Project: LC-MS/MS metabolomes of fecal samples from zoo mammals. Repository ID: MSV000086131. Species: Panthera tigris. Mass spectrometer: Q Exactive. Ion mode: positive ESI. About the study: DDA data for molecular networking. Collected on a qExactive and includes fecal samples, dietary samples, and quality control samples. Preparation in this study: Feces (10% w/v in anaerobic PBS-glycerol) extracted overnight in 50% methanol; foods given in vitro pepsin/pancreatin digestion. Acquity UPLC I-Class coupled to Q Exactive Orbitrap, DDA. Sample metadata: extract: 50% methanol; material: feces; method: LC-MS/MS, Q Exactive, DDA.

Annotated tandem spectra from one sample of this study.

{"SpectrumId": 1, "ParentMz": 619.3065, "RtSeconds": 209, "Z": "1+", "MZ": [70.065, 72.081, 84.081, 86.096, 120.081, 129.102, 138.091, 184.096, 187.144, 209.092, 211.108, 219.149, 226.119, 229.118, 240.134, 244.129, 263.104, 348.192], "abundance": [8, 51, 29, 12, 24, 100, 5, 6, 3, 5, 10, 8, 23, 40, 4, 14, 4, 4], "ion": ["C4H8N+", "C4H10N+", "C5H10N+", "C5H12N+", "C8H10N+", "C6H13N2O+", "C8H12NO+", "C9H14NO3+", "", "C10H13N2O3+", "C10H15N2O3+", "C13H19N2O+", "C10H16N3O3+", "C10H17N2O4+", "", "C10H18N3O4+", "C14H11N6+", ""]}
C29H43N6O9+; most likely C29H42N6O9 as [M+H]+. No structure assigned.

{"SpectrumId": 2, "ParentMz": 629.3113, "RtSeconds": 210, "Z": "1+", "MZ": [86.096, 102.055, 147.076, 152.107, 180.102, 198.112, 215.139, 225.123, 238.082, 243.134, 255.134, 256.092, 274.103, 309.144, 323.171, 324.155, 328.223, 342.165], "abundance": [100, 6, 9, 12, 7, 19, 18, 12, 7, 49, 7, 15, 9, 6, 7, 10, 11, 14], "ion": ["C5H12N+", "C4H8NO2+", "C5H11N2O3+", "C9H14NO+", "C10H14NO2+", "C10H16NO3+", "C10H19N2O3+", "C11H17N2O3+", "C10H12N3O4+", "C11H19N2O4+", "C12H19N2O4+", "C10H14N3O5+", "C10H16N3O6+", "C15H21N2O5+", "", "C15H22N3O5+", "C16H30N3O4+", "C15H24N3O6+"]}
C27H45N6O11+; most likely C27H44N6O11 as [M+H]+. No structure assigned.

{"SpectrumId": 3, "ParentMz": 392.1800, "RtSeconds": 211, "Z": "1+", "MZ": [85.040, 86.096, 107.049, 132.102, 146.060, 149.023, 163.087, 174.055, 191.081, 219.076, 261.087], "abundance": [3, 87, 4, 14, 6, 4, 7, 2, 32, 21, 100], "ion": ["", "C5H12N+", "", "C6H14NO2+", "C9H8NO+", "", "C9H11N2O+", "", "C10H11N2O2+", "C11H11N2O3+", "C13H13N2O4+"]}
C19H26N3O6+; most likely C19H25N3O6 as [M+H]+. No structure assigned. Likely class: Carboxylic acids and derivatives.

{"SpectrumId": 4, "ParentMz": 644.2897, "RtSeconds": 212, "Z": "1+", "MZ": [60.045, 70.065, 86.096, 120.081, 136.076, 166.086, 173.129, 201.123, 207.113, 229.118, 233.092, 235.107, 251.102, 253.118, 279.097, 298.140, 316.150, 321.108], "abundance": [3, 4, 100, 7, 56, 19, 11, 30, 10, 10, 11, 4, 23, 26, 53, 7, 10, 4], "ion": ["", "", "C5H12N+", "C8H10N+", "C8H10NO+", "C9H12NO2+", "C8H17N2O2+", "C9H17N2O3+", "C11H15N2O2+", "C10H17N2O4+", "C12H13N2O3+", "C12H15N2O3+", "C12H15N2O4+", "C12H17N2O4+", "C13H15N2O5+", "C13H20N3O5+", "C13H22N3O6+", ""]}
Ion formula C31H42N5O10+; adduct and structure open. Likely class: Carboxylic acids and derivatives.

{"SpectrumId": 5, "ParentMz": 249.1113, "RtSeconds": 214, "Z": "1+", "MZ": [129.070, 131.085, 143.086, 145.065, 157.065, 159.080, 161.096, 171.081, 173.060, 187.075, 189.091, 199.075, 204.078, 216.078, 219.102, 221.117, 231.101, 249.112], "abundance": [5, 10, 2, 3, 5, 24, 8, 6, 2, 26, 15, 4, 11, 3, 2, 4, 11, 100], "ion": ["C10H9+", "C10H11+", "C11H11+", "C10H9O+", "C11H9O+", "C11H11O+", "C11H13O+", "C12H11O+", "C11H9O2+", "C12H11O2+", "C12H13O2+", "C13H11O2+", "C12H12O3+•", "C13H12O3+•", "C13H15O3+", "C13H17O3+", "C14H15O3+", "C14H17O4+ (precursor)"]}
Ion formula C14H17O4+; adduct and structure open.

{"SpectrumId": 6, "ParentMz": 236.1636, "RtSeconds": 215, "Z": "1+", "MZ": [109.959, 112.991, 124.076, 129.070, 131.002, 149.012, 154.017, 172.028, 190.159, 212.050, 218.154, 236.164], "abundance": [1, 5, 1, 1, 9, 7, 1, 1, 20, 2, 48, 100], "ion": ["", "", "", "", "", "", "", "", "C13H20N+", "", "C14H20NO+", "C14H22NO2+ (precursor)"]}
Ion formula C14H22NO2+; adduct and structure open.

{"SpectrumId": 7, "ParentMz": 208.0961, "RtSeconds": 215, "Z": "1+", "MZ": [84.960, 120.081, 162.091, 166.086], "abundance": [4, 100, 13, 33], "ion": ["", "C8H10N+ phenylalanine immonium", "C10H12NO+", "C9H12NO2+"]}
N-acetylphenylalanine, C11H13NO3, [M+H]+, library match (level 2). SMILES CC(=O)NC(Cc1ccccc1)C(=O)O

{"SpectrumId": 8, "ParentMz": 383.2411, "RtSeconds": 218, "Z": "1+", "MZ": [105.070, 119.086, 133.101, 135.117, 145.101, 147.117, 153.091, 161.096, 251.179, 269.190, 275.178, 281.189, 287.200, 293.190, 311.200, 329.211, 347.221, 365.232], "abundance": [8, 9, 8, 23, 9, 34, 9, 9, 40, 99, 8, 15, 23, 23, 47, 100, 72, 16], "ion": ["C8H9+", "C9H11+", "C10H13+", "C10H15+", "C11H13+", "C11H15+", "C9H13O2+", "C11H13O+", "C19H23+", "C19H25O+", "", "C20H25O+", "C19H27O2+", "C21H25O+", "C21H27O2+", "C21H29O3+", "C21H31O4+", "C21H33O5+"]}
Ion formula C21H35O6+; adduct and structure open. Likely class: Steroids and steroid derivatives.

{"SpectrumId": 9, "ParentMz": 252.1584, "RtSeconds": 218, "Z": "1+", "MZ": [86.096, 91.054, 104.107, 120.081, 166.086, 171.117, 189.127, 206.154, 252.161], "abundance": [100, 7, 2, 13, 5, 3, 3, 13, 8], "ion": ["C5H12N+", "C7H7+", "", "C8H10N+", "C9H12NO2+", "", "", "C13H20NO+", "C14H22NO3+ (precursor)"]}
Ion formula C14H22NO3+; adduct and structure open. Likely class: Carboxylic acids and derivatives.

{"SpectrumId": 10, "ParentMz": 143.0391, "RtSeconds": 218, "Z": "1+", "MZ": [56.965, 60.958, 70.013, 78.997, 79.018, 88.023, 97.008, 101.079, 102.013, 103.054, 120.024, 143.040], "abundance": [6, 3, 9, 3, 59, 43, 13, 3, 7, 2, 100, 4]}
Unassigned.

{"SpectrumId": 11, "ParentMz": 365.2307, "RtSeconds": 218, "Z": "1+", "MZ": [95.086, 105.070, 119.086, 135.117, 147.117, 153.091, 173.096, 175.112, 251.179, 269.190, 275.178, 281.190, 287.200, 293.190, 311.200, 329.211, 347.221, 365.232], "abundance": [8, 10, 9, 13, 41, 8, 9, 7, 37, 100, 9, 10, 11, 18, 34, 97, 68, 36], "ion": ["C7H11+", "C8H9+", "C9H11+", "C10H15+", "C11H15+", "C9H13O2+", "C12H13O+", "C12H15O+", "C19H23+", "C19H25O+", "C21H23+", "C20H25O+", "C19H27O2+", "C21H25O+", "C21H27O2+", "C21H29O3+", "C21H31O4+", "C21H33O5+ (precursor)"]}
Ion formula C21H33O5+; adduct and structure open. Co-elutes with 8, which gives this ion as a fragment: possibly formed in the source.

{"SpectrumId": 12, "ParentMz": 324.1461, "RtSeconds": 218, "Z": "1+", "MZ": [69.070, 81.070, 93.070, 95.086, 97.065, 107.085, 126.022, 135.117, 153.127, 163.112, 198.149, 224.164, 242.175, 260.131, 278.142, 288.126, 306.137, 324.143], "abundance": [5, 3, 3, 4, 2, 4, 100, 17, 25, 3, 4, 2, 3, 9, 40, 49, 4, 5], "ion": ["C5H9+", "", "", "", "", "", "C2H8NO3S+", "C10H15+", "C10H17O+", "", "", "", "", "C12H22NO3S+", "C12H24NO4S+", "C13H22NO4S+", "C13H24NO5S+", ""]}
C13H26NO6S+; most likely C13H25NO6S as [M+H]+. No structure assigned. Likely class: Fatty Acyls.
Ranked candidates for C13H25NO6S [M+H]+: O=C(O)CCCCCCCCCC(=O)NCCS(=O)(=O)O (in silico): 0.18 | none of these: 0.82

{"SpectrumId": 13, "ParentMz": 220.0959, "RtSeconds": 219, "Z": "1+", "MZ": [56.050, 68.050, 91.054, 104.053, 105.070, 107.049, 120.081, 126.091, 129.070, 130.065, 131.049, 133.032, 146.096, 150.058, 156.081, 172.097, 174.091, 220.097], "abundance": [4, 4, 3, 17, 16, 7, 9, 3, 6, 12, 5, 5, 17, 16, 10, 8, 100, 51], "ion": ["C3H6N+", "C4H6N+", "", "", "C8H9+", "C7H7O+", "C8H10N+", "", "C10H9+", "C9H8N+", "C9H7O+", "", "C10H12N+", "", "C11H10N+", "", "C11H12NO+", "C12H14NO3+ (precursor)"]}
Ion formula C12H14NO3+; adduct and structure open. Likely class: Carboxylic acids and derivatives.

{"SpectrumId": 14, "ParentMz": 306.1357, "RtSeconds": 220, "Z": "1+", "MZ": [69.070, 81.070, 93.070, 95.086, 107.085, 126.022, 135.117, 146.027, 152.143, 153.128, 162.113, 180.101, 181.105, 182.108, 198.149, 224.164, 260.131, 288.126], "abundance": [10, 8, 8, 6, 9, 98, 28, 9, 25, 12, 6, 7, 9, 11, 24, 16, 43, 100], "ion": ["C5H9+", "C6H9+", "C7H9+", "C7H11+", "C8H11+", "C2H8NO3S+", "C10H15+", "C5H8NO2S+", "C10H18N+", "C10H17O+", "C7H16NO3+", "C10H14NO2+", "C11H17S+", "", "C11H20NO2+", "C13H22NO2+", "C12H22NO3S+", "C13H22NO4S+"]}
Ion formula C13H24NO5S+; adduct and structure open.

{"SpectrumId": 15, "ParentMz": 336.1462, "RtSeconds": 221, "Z": "1+", "MZ": [81.070, 83.049, 105.070, 107.086, 121.101, 123.117, 126.022, 133.101, 147.117, 149.132, 165.127, 175.112, 193.122, 229.143, 262.068, 290.142, 318.137], "abundance": [2, 2, 6, 3, 2, 10, 49, 3, 60, 3, 34, 15, 100, 6, 4, 22, 11], "ion": ["", "", "C8H9+", "", "", "C9H15+", "C2H8NO3S+", "", "C11H15+", "", "C11H17O+", "C12H15O+", "C12H17O2+", "C12H21O4+", "", "C13H24NO4S+", "C14H24NO5S+"]}
Tentative composition C14H26NO6S+.

{"SpectrumId": 16, "ParentMz": 210.1118, "RtSeconds": 221, "Z": "1+", "MZ": [95.086, 123.023, 123.080, 124.076, 135.023, 153.034, 164.107, 165.091, 168.102, 169.990, 173.039, 192.102, 210.112], "abundance": [6, 5, 4, 100, 16, 6, 38, 6, 3, 2, 8, 33, 35], "ion": ["C7H11+", "", "", "C7H10NO+", "", "", "C10H14NO+", "C10H13O2+", "", "", "", "C11H14NO2+", "C11H16NO3+ (precursor)"]}
C11H16NO3+; most likely C11H15NO3 as [M+H]+. No structure assigned.

{"SpectrumId": 17, "ParentMz": 602.3273, "RtSeconds": 222, "Z": "1+", "MZ": [70.065, 72.081, 84.045, 86.096, 101.071, 120.081, 143.118, 159.092, 171.113, 200.139, 215.139, 229.154, 269.140, 270.124, 287.138, 298.119, 299.171, 414.213], "abundance": [16, 17, 22, 48, 100, 11, 48, 10, 41, 13, 8, 10, 5, 10, 25, 5, 14, 6], "ion": ["C4H8N+", "C4H10N+", "C4H6NO+", "C5H12N+", "C4H9N2O+", "C8H10N+", "C7H15N2O+", "C10H11N2+", "C8H15N2O2+", "C9H18N3O2+", "C10H19N2O3+", "C11H21N2O3+", "C15H17N4O+", "C15H16N3O2+", "C14H17N5O2+•", "C16H16N3O3+", "C13H23N4O4+", "C21H28N5O4+"]}
C29H44N7O7+; most likely C29H43N7O7 as [M+H]+. No structure assigned.
Ranked candidates for C29H43N7O7 [M+H]+: CC(C)CC(NC(=O)CN)C(=O)NC(CCC(N)=O)C(=O)NC(Cc1c[nH]c2ccccc12)C(=O)NC(C(=O)O)C(C)C (in silico): 0.07 | CCC(C)C(NC(=O)CN)C(=O)NC(CCC(N)=O)C(=O)NC(Cc1c[nH]c2ccccc12)C(=O)NC(C(=O)O)C(C)C (in silico): 0.05 | none of these: 0.88

{"SpectrumId": 18, "ParentMz": 247.1069, "RtSeconds": 223, "Z": "1+", "MZ": [130.065, 132.081, 146.060, 159.092, 160.076, 170.060, 183.092, 184.076, 187.087, 188.071, 201.102, 205.097, 229.097], "abundance": [27, 5, 10, 76, 3, 7, 3, 5, 15, 100, 61, 11, 3], "ion": ["C9H8N+ indolylmethyl (quinolinium)", "C9H10N+ from *Cc1c[nH]c2ccccc12", "C9H8NO+", "C10H11N2+ tryptophan immonium", "C10H10NO+", "C11H8NO+", "C12H11N2+", "C12H10NO+", "C11H11N2O+", "C11H10NO2+ from *C(Cc1c[nH]c2ccccc12)C(=O)O", "C12H13N2O+", "C11H13N2O2+", "C13H13N2O2+"]}
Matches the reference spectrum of N-Acetyltryptophan. Formula C13H14N2O3, ion [M+H]+, structure c1(CC(NC(C)=O)C(=O)O)c[nH]c2ccccc12. Class: Organic acids and derivatives / Carboxylic acids and derivatives.

{"SpectrumId": 19, "ParentMz": 296.1515, "RtSeconds": 224, "Z": "1+", "MZ": [59.049, 69.070, 79.054, 81.070, 83.086, 86.096, 93.070, 95.086, 97.065, 107.086, 109.101, 126.022, 135.117, 153.127, 182.079, 278.142, 296.155], "abundance": [3, 8, 2, 3, 2, 2, 3, 3, 3, 5, 3, 100, 20, 10, 3, 14, 2], "ion": ["", "C5H9+", "", "", "", "", "", "", "", "C8H11+", "", "C2H8NO3S+", "C10H15+", "C10H17O+", "", "C12H24NO4S+", "C12H26NO5S+ (precursor)"]}
C12H26NO5S+; most likely C12H25NO5S as [M+H]+. No structure assigned. Likely class: Fatty Acyls.

{"SpectrumId": 20, "ParentMz": 453.2688, "RtSeconds": 224, "Z": "1+", "MZ": [70.065, 109.076, 120.081, 124.087, 126.103, 153.066, 170.092, 180.113, 197.140, 206.093, 224.103, 241.129, 260.139, 298.087, 391.272, 409.280, 435.260, 453.271], "abundance": [3, 4, 3, 5, 5, 3, 39, 5, 10, 15, 11, 48, 3, 3, 4, 4, 15, 100], "ion": ["C4H8N+", "C6H9N2+", "C8H10N+", "C6H10N3+", "C6H12N3+", "C7H9N2O2+", "C7H12N3O2+", "C9H14N3O+", "C9H17N4O+", "C10H12N3O2+", "C10H14N3O3+", "C10H17N4O3+", "C14H18N3O2+", "", "", "C21H37N4O4+", "C22H35N4O5+", "C22H37N4O6+ (precursor)"]}
C22H37N4O6+; most likely C22H36N4O6 as [M+H]+. No structure assigned. Likely class: Peptidomimetics.
Ranked candidates for C22H36N4O6 [M+H]+: Cn1cncc1CC(NC(=O)CCNC(=O)CCCCCCCCCCC(=O)O)C(=O)O (in silico): 0.22 | none of these: 0.78

{"SpectrumId": 21, "ParentMz": 303.1690, "RtSeconds": 225, "Z": "1+", "MZ": [124.076, 180.102, 243.113, 256.094, 257.128, 285.123, 303.172], "abundance": [24, 100, 9, 3, 11, 10, 2], "ion": ["C7H10NO+", "C10H14NO2+", "C14H15N2O2+", "", "C15H17N2O2+", "", "C17H23N2O3+ (precursor)"]}
Tentative composition C17H23N2O3+.

{"SpectrumId": 22, "ParentMz": 521.3311, "RtSeconds": 225, "Z": "1+", "MZ": [69.070, 70.065, 86.096, 120.081, 124.076, 166.086, 180.102, 182.082, 199.180, 227.175, 231.113, 277.119, 295.165, 303.170], "abundance": [3, 3, 100, 4, 7, 3, 66, 6, 48, 32, 3, 3, 7, 16], "ion": ["", "", "C5H12N+", "", "C7H10NO+", "", "C10H14NO2+", "C9H12NO3+", "C11H23N2O+", "C12H23N2O2+", "", "", "C15H23N2O4+", "C17H23N2O3+"]}
C27H45N4O6+; most likely C27H44N4O6 as [M+H]+. No structure assigned.

{"SpectrumId": 23, "ParentMz": 317.1483, "RtSeconds": 225, "Z": "1+", "MZ": [70.065, 86.096, 96.081, 124.076, 140.107, 143.118, 146.096, 146.117, 152.071, 192.102, 256.214, 289.154, 299.138, 317.150], "abundance": [2, 4, 36, 100, 3, 4, 3, 3, 33, 6, 6, 21, 2, 5], "ion": ["", "", "C6H10N+", "C7H10NO+", "", "C7H15N2O+", "", "", "C8H10NO2+", "C11H14NO2+", "", "C16H21N2O3+", "", "C17H21N2O4+ (precursor)"]}
C17H21N2O4+; most likely C17H20N2O4 as [M+H]+. No structure assigned. Likely class: Carboxylic acids and derivatives.

{"SpectrumId": 24, "ParentMz": 443.3209, "RtSeconds": 225, "Z": "1+", "MZ": [70.065, 72.081, 85.028, 86.096, 120.081, 124.076, 126.022, 132.102, 136.075, 171.149, 180.048, 185.165, 198.059, 199.144, 199.181, 213.160, 231.170, 245.186], "abundance": [13, 68, 2, 100, 9, 5, 2, 6, 11, 61, 3, 25, 10, 42, 3, 30, 6, 25], "ion": ["C4H8N+", "C4H10N+", "", "C5H12N+", "C8H10N+", "C7H10NO+", "", "C6H14NO2+", "C8H10NO+", "C9H19N2O+", "", "C10H21N2O+", "", "C10H19N2O2+", "", "C11H21N2O2+", "C11H23N2O3+", "C12H25N2O3+"]}
C22H43N4O5+; most likely C22H42N4O5 as [M+H]+. No structure assigned.

{"SpectrumId": 25, "ParentMz": 475.2896, "RtSeconds": 226, "Z": "1+", "MZ": [70.065, 72.081, 120.081, 183.149, 219.149, 229.154, 247.144], "abundance": [64, 10, 21, 3, 15, 100, 2], "ion": ["C4H8N+", "C4H10N+", "C8H10N+", "", "C13H19N2O+", "C11H21N2O3+", ""]}
Ion formula C25H39N4O5+; adduct and structure open. Likely class: Polypeptides.

{"SpectrumId": 26, "ParentMz": 312.1429, "RtSeconds": 227, "Z": "1+", "MZ": [110.060, 124.076, 126.091, 138.091, 166.086, 179.082, 194.117, 206.117, 212.128, 234.112, 248.128, 252.123, 265.122, 276.123, 294.133], "abundance": [2, 100, 4, 13, 38, 2, 4, 6, 2, 21, 9, 3, 4, 8, 16], "ion": ["", "C7H10NO+", "", "C8H12NO+", "C9H12NO2+", "", "C11H16NO2+", "C12H16NO2+", "", "C13H16NO3+", "C14H18NO3+", "", "", "C15H18NO4+", "C15H20NO5+"]}
Ion formula C15H22NO6+; adduct and structure open.

{"SpectrumId": 27, "ParentMz": 299.1477, "RtSeconds": 227, "Z": "1+", "MZ": [55.055, 57.034, 61.029, 69.034, 71.049, 81.033, 83.049, 85.028, 87.044, 99.044, 103.039, 107.086, 111.044, 119.085, 129.055, 135.080, 147.065, 165.076], "abundance": [4, 7, 6, 80, 5, 3, 25, 20, 8, 7, 10, 41, 28, 5, 38, 100, 15, 5], "ion": ["C4H7+", "C3H5O+", "C2H5O2+", "C4H5O+", "C4H7O+", "", "C5H7O+", "C4H5O2+", "C4H7O2+", "C5H7O2+", "C4H7O3+", "C8H11+", "C6H7O2+", "C9H11+", "C6H9O3+", "C9H11O+", "C6H11O4+", "C6H13O5+"]}
C15H23O6+; most likely C15H22O6 as [M+H]+. No structure assigned.
Ranked candidates for C15H22O6 [M+H]+: Cc1ccc(C2OCC(O)C(C(O)C(O)CO)O2)cc1C: 0.14 | Cc1ccc(C2OC(CO)C(O)C(C(O)CO)O2)cc1C: 0.11 | Cc1ccc(C2OCC(O)C(C(O)C(O)CO)O2)c(C)c1: 0.05 | none of these: 0.70

{"SpectrumId": 28, "ParentMz": 497.2711, "RtSeconds": 227, "Z": "1+", "MZ": [138.053, 198.053, 251.136, 287.136, 384.189, 497.273], "abundance": [7, 4, 7, 23, 100, 81], "ion": ["C5H9NNaO2+", "C10H9NNaO2+", "C11H20N2NaO3+", "C14H20N2NaO3+", "C19H27N3NaO4+", "C25H38N4NaO5+ (precursor)"]}
C25H38N4NaO5+; most likely C25H38N4O5 as [M+Na]+. No structure assigned.
Ranked candidates for C25H38N4O5 [M+Na]+: CC(C)CC(NC(=O)C1CCCN1C(=O)C(Cc1ccccc1)NC(=O)C(N)C(C)C)C(=O)O (in silico): 0.09 | CCC(C)C(NC(=O)C1CCCN1C(=O)C(Cc1ccccc1)NC(=O)C(N)C(C)C)C(=O)O (in silico): 0.06 | none of these: 0.85

{"SpectrumId": 29, "ParentMz": 266.1375, "RtSeconds": 228, "Z": "1+", "MZ": [57.070, 72.081, 85.065, 107.049, 118.086, 119.049, 123.044, 136.076, 147.044, 165.055, 181.012, 182.081, 206.081], "abundance": [21, 11, 11, 7, 9, 4, 3, 100, 4, 78, 5, 74, 3], "ion": ["C4H9+", "C4H10N+", "C5H9O+", "C7H7O+", "C5H12NO2+", "", "", "C8H10NO+", "", "C9H9O3+", "", "C9H12NO3+", ""]}
Ion formula C14H20NO4+; adduct and structure open.
